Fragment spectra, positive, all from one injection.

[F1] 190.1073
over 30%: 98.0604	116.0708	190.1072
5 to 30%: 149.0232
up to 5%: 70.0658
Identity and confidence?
Composition C8H16NO4+; not identified further. Likely class: Carboxylic acids and derivatives. Observed at 0.7 min. Energy setting: 35.
Fragment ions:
m/z 70.0658 C4H8N+
m/z 98.0604 C5H8NO+ (loss of C3H8O3)
m/z 116.0708 C5H10NO2+ (loss of C3H6O2)
m/z 190.1072 C8H16NO4+ (precursor)

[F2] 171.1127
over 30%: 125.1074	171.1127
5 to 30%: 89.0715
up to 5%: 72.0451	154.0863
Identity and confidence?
C8H15N2O2+; most likely C8H14N2O2 as [M+H]+. No structure assigned. Observed at 0.6 min. Energy setting: 35.
Fragment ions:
m/z 72.0451 C3H6NO+ (loss of C5H9NO)
m/z 89.0715 C3H9N2O+ (loss of C5H6O)
m/z 125.1074 C7H13N2+ (loss of CH2O2)
m/z 171.1127 C8H15N2O2+ (precursor)

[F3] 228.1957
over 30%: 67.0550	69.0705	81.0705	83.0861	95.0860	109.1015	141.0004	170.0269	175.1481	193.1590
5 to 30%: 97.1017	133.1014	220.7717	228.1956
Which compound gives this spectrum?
Composition C13H26NO2+; not identified further. Observed at 0.7 min. Energy setting: 35.
Fragment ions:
m/z 67.0550 C5H7+
m/z 69.0705 C5H9+
m/z 81.0705 C6H9+
m/z 83.0861 C6H11+
m/z 95.0860 C7H11+
m/z 97.1017 C7H13+
m/z 109.1015 C8H13+
m/z 133.1014 C10H13+ (loss of C3H13NO2)
m/z 175.1481 C13H19+ (loss of 2 H2O + NH3)
m/z 193.1590 C13H21O+ (loss of H2O + NH3)
m/z 228.1956 C13H26NO2+ (precursor)

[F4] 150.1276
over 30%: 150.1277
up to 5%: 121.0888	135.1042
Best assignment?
Composition C10H16N+; not identified further. Observed at 0.6 min. Energy setting: 35.
Fragment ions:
m/z 121.0888 C8H11N+•
m/z 135.1042 C9H13N+•
m/z 150.1277 C10H16N+ (precursor)

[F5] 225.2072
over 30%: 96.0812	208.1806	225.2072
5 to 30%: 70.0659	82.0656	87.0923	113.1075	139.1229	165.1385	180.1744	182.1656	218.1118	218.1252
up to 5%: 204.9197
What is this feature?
C12H25N4+; most likely C12H24N4 as [M+H]+. No structure assigned. Observed at 0.7 min. Energy setting: 35.
Ranked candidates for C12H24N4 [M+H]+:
CC1CC2NC(C)NC3NC(C)CC(N1)C23 0.14
5,12-dimethyl-1,4,8,11-tetrazacyclotetradeca-4,11-diene, CC1=NCCNCCC(C)=NCCNCC1 0.10
CC1CC2NC(C)CC3NC(C)CC(N1)N32 0.04
something else 0.72
Fragment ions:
m/z 70.0659 C4H8N+
m/z 82.0656 C5H8N+
m/z 87.0923 C4H11N2+
m/z 96.0812 C6H10N+
m/z 113.1075 C6H13N2+
m/z 139.1229 C8H15N2+ (loss of C4H10N2)
m/z 165.1385 C10H17N2+ (loss of C2H8N2)
m/z 182.1656 C10H20N3+ (loss of C2H5N)
m/z 208.1806 C12H22N3+ (loss of NH3)
m/z 225.2072 C12H25N4+ (precursor)

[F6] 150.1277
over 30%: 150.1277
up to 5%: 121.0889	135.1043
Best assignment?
Composition C10H16N+; not identified further. Observed at 0.8 min. Energy setting: 35.
Fragment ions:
m/z 121.0889 C8H11N+•
m/z 135.1043 C9H13N+•
m/z 150.1277 C10H16N+ (precursor)

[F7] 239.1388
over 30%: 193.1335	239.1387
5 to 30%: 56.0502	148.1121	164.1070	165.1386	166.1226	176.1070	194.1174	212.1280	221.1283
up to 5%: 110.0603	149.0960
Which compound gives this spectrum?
Composition C12H19N2O3+; not identified further. Likely class: Carboxylic acids and derivatives. Observed at 0.6 min. Energy setting: 35.
Fragment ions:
m/z 56.0502 C3H6N+
m/z 148.1121 C10H14N+ (loss of C2H5NO3)
m/z 164.1070 C10H14NO+ (loss of C2H5NO2)
m/z 165.1386 C10H17N2+ (loss of C2H2O3)
m/z 166.1226 C10H16NO+ (loss of C2H3NO2)
m/z 176.1070 C11H14NO+ (loss of CH5NO2)
m/z 193.1335 C11H17N2O+ (loss of CH2O2)
m/z 194.1174 C11H16NO2+ (loss of CH3NO)
m/z 212.1280 C11H18NO3+ (loss of HCN)
m/z 221.1283 C12H17N2O2+ (loss of H2O)
m/z 239.1387 C12H19N2O3+ (precursor)

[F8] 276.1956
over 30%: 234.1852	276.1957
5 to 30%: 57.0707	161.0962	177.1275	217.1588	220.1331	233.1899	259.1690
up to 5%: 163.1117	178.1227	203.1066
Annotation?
Composition C17H26NO2+; not identified further. Observed at 0.6 min. Energy setting: 35.
Ranked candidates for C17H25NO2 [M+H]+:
CC(C)(C)c1cc(C2CC(=O)N2)cc(C(C)(C)C)c1O (in silico) 0.10
3-(3,5-ditert-butyl-2-hydroxyphenyl)prop-2-enamide, CC(C)(C)c1cc(C=CC(N)=O)c(O)c(C(C)(C)C)c1 0.03
something else 0.87
Fragment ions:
m/z 57.0707 C4H9+
m/z 161.0962 C11H13O+
m/z 177.1275 C12H17O+ (loss of C5H9NO)
m/z 203.1066 C13H15O2+ (loss of C4H11N)
m/z 217.1588 C15H21O+ (loss of C2H5NO)
m/z 220.1331 C13H18NO2+ (loss of C4H8)
m/z 233.1899 C16H25O+ (loss of HNCO)
m/z 234.1852 C15H24NO+ (loss of C2H2O)
m/z 259.1690 C17H23O2+ (loss of NH3)
m/z 276.1957 C17H26NO2+ (precursor)

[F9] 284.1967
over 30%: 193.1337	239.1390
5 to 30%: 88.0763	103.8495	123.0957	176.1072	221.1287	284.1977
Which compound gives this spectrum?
Tentative composition C14H26N3O3+. Observed at 0.7 min. Energy setting: 35.
Fragment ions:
m/z 88.0763 C4H10NO+
m/z 176.1072 C11H14NO+
m/z 193.1337 C11H17N2O+ (loss of C3H9NO2)
m/z 221.1287 C12H17N2O2+ (loss of C2H9NO)
m/z 239.1390 C12H19N2O3+ (loss of C2H7N)
m/z 284.1977 C14H26N3O3+ (precursor)

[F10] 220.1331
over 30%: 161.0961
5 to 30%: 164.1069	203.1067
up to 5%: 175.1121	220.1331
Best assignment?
Composition C13H18NO2+; not identified further. Observed at 0.7 min. Energy setting: 35.
Fragment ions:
m/z 161.0961 C11H13O+ (loss of C2H5NO)
m/z 164.1069 C10H14NO+ (loss of C3H4O)
m/z 203.1067 C13H15O2+ (loss of NH3)
m/z 220.1331 C13H18NO2+ (precursor)

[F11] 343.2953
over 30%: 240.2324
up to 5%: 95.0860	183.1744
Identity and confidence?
Lauramidopropyl betaine, C19H39N2O3, [M]+, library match (level 2). SMILES CCCCCCCCCCCC(=O)NCCC[N+](C)(C)CC(=O)O The spectrum does not place double bonds or branches. Observed at 0.8 min. Energy setting: 35.
Fragment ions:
m/z 95.0860 C7H11+
m/z 240.2324 C15H30NO+

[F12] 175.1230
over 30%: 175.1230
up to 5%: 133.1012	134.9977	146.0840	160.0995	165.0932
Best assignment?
Composition C11H15N2+; not identified further. Observed at 0.8 min. Energy setting: 35.
Fragment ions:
m/z 133.1012 C10H13+ (loss of CH2N2)
m/z 146.0840 C9H10N2+•
m/z 160.0995 C10H12N2+•
m/z 175.1230 C11H15N2+ (precursor)

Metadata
MS platform: Q Exactive
Study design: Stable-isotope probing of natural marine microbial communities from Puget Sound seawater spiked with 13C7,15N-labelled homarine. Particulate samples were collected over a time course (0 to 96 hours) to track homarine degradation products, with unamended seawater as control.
Method: HILIC positive mode DDA
Run type: standard
Material: standard mix of compounds in water
Sample metadata: sample source: Standards; chromatography: HILIC; SeQuant ZIC- pHILIC (150 x 2.1mm,5um)
Data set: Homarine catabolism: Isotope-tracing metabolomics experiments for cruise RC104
